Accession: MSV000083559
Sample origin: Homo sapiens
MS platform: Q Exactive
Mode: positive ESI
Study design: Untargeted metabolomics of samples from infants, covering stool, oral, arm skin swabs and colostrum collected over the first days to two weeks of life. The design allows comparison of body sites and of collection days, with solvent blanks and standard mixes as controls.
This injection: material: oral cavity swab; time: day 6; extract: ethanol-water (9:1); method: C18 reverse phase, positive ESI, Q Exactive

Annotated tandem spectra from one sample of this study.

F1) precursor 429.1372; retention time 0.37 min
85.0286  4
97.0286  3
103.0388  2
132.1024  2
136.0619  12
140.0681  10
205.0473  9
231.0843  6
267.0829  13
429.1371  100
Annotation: Peaks explained: 267.0829 C11H16NaO6+, 231.0843 C8H16NaO6+, 205.0473 C9H10NaO4+. Ion C17H26NaO11+, likely [M+Na]+ of C17H26O11; structure open. Likely class: Organooxygen compounds.
Structure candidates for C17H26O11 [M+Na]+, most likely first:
  COc1cc(C(O)C(O)CO)cc(OC)c1OC1OC(CO)C(O)C(O)C1O (41%)
  not listed (59%)

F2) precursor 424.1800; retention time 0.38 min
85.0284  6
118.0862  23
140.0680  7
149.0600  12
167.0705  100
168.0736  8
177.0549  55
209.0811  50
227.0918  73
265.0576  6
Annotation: Assigned ions: 227.0918 C11H15O5+, 209.0811 C11H13O4+, 177.0549 C10H9O3+, 167.0705 C9H11O3+. Ion formula C17H30NO11+; adduct and structure open.

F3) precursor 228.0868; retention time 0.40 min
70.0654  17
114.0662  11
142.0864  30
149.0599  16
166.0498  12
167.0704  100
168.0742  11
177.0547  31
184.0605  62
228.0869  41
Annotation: Ion C10H14NO5+, likely [M+H]+ of C10H13NO5; structure open.

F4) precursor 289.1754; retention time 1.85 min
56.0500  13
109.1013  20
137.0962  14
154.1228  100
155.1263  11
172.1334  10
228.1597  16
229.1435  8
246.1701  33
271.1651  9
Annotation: Assigned ions: 246.1701 C12H24NO4+, 228.1597 C12H22NO3+, 154.1228 C9H16NO+, 137.0962 C9H13O+, 109.1013 C8H13+, 56.0500 C3H6N+. Ion C13H25N2O5+, likely [M+H]+ of C13H24N2O5; structure open.

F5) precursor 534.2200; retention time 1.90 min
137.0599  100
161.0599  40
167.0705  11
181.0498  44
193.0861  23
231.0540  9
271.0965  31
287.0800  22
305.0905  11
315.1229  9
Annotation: Peaks explained: 181.0498 C9H9O4+, 137.0599 C8H9O2+. Ion formula C23H36NO13+; adduct and structure open.

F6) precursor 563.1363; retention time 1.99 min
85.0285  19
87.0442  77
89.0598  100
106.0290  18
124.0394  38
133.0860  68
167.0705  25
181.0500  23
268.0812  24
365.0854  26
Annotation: Main product ions: 133.0860 C6H13O3+, 89.0598 C4H9O2+, 87.0442 C4H7O2+. Ion C24H28NaO14+, likely [M+Na]+ of C24H28O14; structure open. Likely class: Tannins.
Structure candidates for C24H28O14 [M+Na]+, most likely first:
  COc1cc(C(=O)OCC2OC(Oc3c(OC)cc(C(=O)O)cc3OC)C(O)C(O)C2O)cc(OC)c1O (50%)
  COc1cc(C(=O)OCC2OC(OC(=O)c3cc(OC)c(O)c(OC)c3)C(O)C(O)C2O)cc(OC)c1O (11%)
  not listed (39%)

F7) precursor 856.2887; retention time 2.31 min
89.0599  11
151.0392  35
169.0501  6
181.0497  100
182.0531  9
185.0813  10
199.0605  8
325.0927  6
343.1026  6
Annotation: Peaks explained: 181.0497 C9H9O4+, 151.0392 C8H7O3+, 89.0599 C4H9O2+. Ion C38H50NO21+, likely [M+NH4]+ of C38H46O21; structure open. Likely class: Tannins.
Structure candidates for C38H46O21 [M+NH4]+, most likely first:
  COc1cc(C(=O)OCC2OC(Oc3cc(OC)c(OC)c(OC)c3)C(O)C(O)C2O)ccc1OC1OC(COC(=O)c2cc(OC)c(O)c(OC)c2)C(O)C(O)C1O (in silico) (11%)
  not listed (89%)

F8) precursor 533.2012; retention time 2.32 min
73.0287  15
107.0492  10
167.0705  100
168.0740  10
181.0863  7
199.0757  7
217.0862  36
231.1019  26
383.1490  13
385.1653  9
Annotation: Assigned ions: 217.0862 C13H13O3+, 167.0705 C9H11O3+. Ion formula C27H33O11+; adduct and structure open.

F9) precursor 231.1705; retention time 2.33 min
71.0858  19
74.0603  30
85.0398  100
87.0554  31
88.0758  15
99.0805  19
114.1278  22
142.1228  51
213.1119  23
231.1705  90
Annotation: Assigned ions: 142.1228 C8H16NO+, 87.0554 C3H7N2O+, 85.0398 C3H5N2O+. Ion C11H23N2O3+, likely [M+H]+ of C11H22N2O3; structure open.

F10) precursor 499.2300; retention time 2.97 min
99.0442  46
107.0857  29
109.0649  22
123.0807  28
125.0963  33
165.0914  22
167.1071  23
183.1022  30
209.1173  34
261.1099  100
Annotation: Ion C26H36NaO8+, likely [2M+Na]+ of C13H18O4; structure open. Likely class: Benzene and substituted derivatives. This ion alone may not settle the call.

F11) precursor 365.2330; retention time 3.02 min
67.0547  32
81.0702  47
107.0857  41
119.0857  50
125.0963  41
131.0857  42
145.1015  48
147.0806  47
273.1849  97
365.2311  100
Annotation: Fragments: 147.0806 C10H11O+, 145.1015 C11H13+, 131.0857 C10H11+, 119.0857 C9H11+, 107.0857 C8H11+, 81.0702 C6H9+. Level 3: related to the [M+H]+ ion of 5-[5-(acetyloxymethyl)-1,2,4a-trimethyl-7-oxo-3,4,8,8a-tetrahydro-2H-naphthalen-1-yl]-3-methylpentanoic acid, CC(=O)OCC1=CC(=O)CC2C1(C)CCC(C)C2(C)CCC(C)CC(=O)O, with -CH2 (-14.0157 Da). Formula C21H32O5, [M+H]+. The link is tentative.

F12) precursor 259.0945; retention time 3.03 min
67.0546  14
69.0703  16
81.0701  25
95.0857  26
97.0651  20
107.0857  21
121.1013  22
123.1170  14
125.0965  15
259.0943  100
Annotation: Peaks explained: 95.0857 C7H11+, 81.0701 C6H9+. Ion C13H16NaO4+, likely [M+Na]+ of C13H16O4; structure open.

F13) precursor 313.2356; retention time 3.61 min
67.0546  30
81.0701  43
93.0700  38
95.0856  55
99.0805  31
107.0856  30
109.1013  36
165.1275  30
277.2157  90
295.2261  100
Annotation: Assigned ions: 295.2261 C18H31O3+, 277.2157 C18H29O2+, 109.1013 C8H13+, 95.0856 C7H11+, 93.0700 C7H9+, 81.0701 C6H9+. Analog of FA 18:3;O; mass difference +18.0106, +H2O. Ion formula C18H33O4+. The formula is firmer than the structure.

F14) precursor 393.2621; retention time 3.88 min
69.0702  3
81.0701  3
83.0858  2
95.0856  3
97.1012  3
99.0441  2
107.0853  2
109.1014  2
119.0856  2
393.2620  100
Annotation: Assigned ions: 97.1012 C7H13+, 95.0856 C7H11+, 69.0702 C5H9+. Ion formula probably C23H37O5+.

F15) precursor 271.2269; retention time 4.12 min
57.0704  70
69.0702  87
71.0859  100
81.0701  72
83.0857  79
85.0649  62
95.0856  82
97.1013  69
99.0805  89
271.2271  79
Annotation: Fragment formulas: 99.0805 C6H11O+, 71.0859 C5H11+, 69.0702 C5H9+. Level 3: related to FA 14:1, with +C2H4O (+44.0262 Da). That gives C16H30O3 ([M+H]+). The link is tentative.

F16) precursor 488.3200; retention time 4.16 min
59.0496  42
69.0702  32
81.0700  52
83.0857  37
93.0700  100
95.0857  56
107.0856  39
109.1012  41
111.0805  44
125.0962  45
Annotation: Fragment formulas: 95.0857 C7H11+, 93.0700 C7H9+, 81.0700 C6H9+. Formula C25H42O8 ([M+NH4]+), rings plus double bonds: 5. No structure assigned.

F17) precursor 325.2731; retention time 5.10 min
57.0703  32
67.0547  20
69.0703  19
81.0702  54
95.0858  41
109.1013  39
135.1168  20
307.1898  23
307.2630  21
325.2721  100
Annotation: Fragments: 109.1013 C8H13+, 95.0858 C7H11+, 81.0702 C6H9+. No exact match. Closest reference: FOH 18:2 ([M+H]+ 267.2682), shifted by +58.0055 (+C2H2O2). Formula C20H36O3, [M+H]+. The formula is firmer than the structure.
